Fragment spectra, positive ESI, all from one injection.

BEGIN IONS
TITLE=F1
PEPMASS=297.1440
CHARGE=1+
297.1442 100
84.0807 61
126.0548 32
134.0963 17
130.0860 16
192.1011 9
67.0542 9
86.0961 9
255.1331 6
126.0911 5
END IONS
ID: Likely formula C14H20N2O5 ([M+H]+, ion C14H21N2O5+). Likely class: Carboxylic acids and derivatives. Retention 262 s.
Annotated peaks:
  67.0542: C5H7+
  84.0807: C5H10N+
  86.0961: C5H12N+
  126.0548: C6H8NO2+ (loss of C8H13NO3)
  126.0911: C7H12NO+ (loss of C7H9NO4)
  130.0860: C6H12NO2+ (loss of C8H9NO3)
  134.0963: C9H12N+ (loss of C5H9NO5)
  192.1011: C11H14NO2+ (loss of C3H7NO3)
  255.1331: C12H19N2O4+ (loss of C2H2O)
  297.1442: precursor
Ranked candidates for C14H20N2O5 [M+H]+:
  CC(=O)NC(CCCCn1cc(O)c(=O)cc1C)C(=O)O (in silico): 10%
  CC(=O)NC(CCCCn1ccc(=O)c(O)c1C)C(=O)O (in silico): 7%
  not listed: 83%

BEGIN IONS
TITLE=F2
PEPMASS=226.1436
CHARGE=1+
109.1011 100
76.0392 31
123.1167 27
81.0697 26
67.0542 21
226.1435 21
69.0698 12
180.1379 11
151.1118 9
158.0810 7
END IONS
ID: Level 3: related to the [M+H-H2O]+ ion of 3-hydroxy-4-decenoic acid, CCCCCC=CC(O)CC(=O)O, with +C2H3NO (+57.0215 Da). 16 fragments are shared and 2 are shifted. That gives C12H20NO3+. The scaffold is a hypothesis. Retention 262 s.
Annotated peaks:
  67.0542: C5H7+ (loss of C7H13NO3)
  69.0698: C5H9+ (loss of C7H11NO3)
  81.0697: C6H9+ (loss of C6H11NO3)
  109.1011: C8H13+ (loss of C4H7NO3)
  123.1167: C9H15+ (loss of C3H5NO3)
  151.1118: C10H15O+ (loss of C2H5NO2)
  158.0810: C7H12NO3+ (loss of C5H8)
  180.1379: C11H18NO+ (loss of CH2O2)
  226.1435: precursor

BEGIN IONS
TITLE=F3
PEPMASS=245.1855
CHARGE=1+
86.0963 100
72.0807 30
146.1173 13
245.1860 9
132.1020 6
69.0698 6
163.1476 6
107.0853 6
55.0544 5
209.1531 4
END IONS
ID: Tentative: H-Leu-Ile-OH (C12H24N2O3, [M+H]+), CCC(C)C(NC(=O)C(N)CC(C)C)C(=O)O, or a close isomer. Class: Organic acids and derivatives / Carboxylic acids and derivatives. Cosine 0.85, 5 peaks. Retention 262 s.
Annotated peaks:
  55.0544: C4H7+ (loss of C8H18N2O3)
  69.0698: C5H9+ (loss of C7H16N2O3)
  72.0807: C4H10N+ (loss of C8H15NO3)
  86.0963: C5H12N+ (loss of C7H13NO3)
  132.1020: C6H14NO2+ (loss of C6H11NO)
  146.1173: C7H16NO2+ (loss of C5H9NO)
  245.1860: precursor

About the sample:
Species: Mus musculus
Instrument: Q Exactive
Genotype: heterozygous Baat knockout
Extract: 70% methanol
Material: feces
Dataset: BAAT knockout mouse metabolome
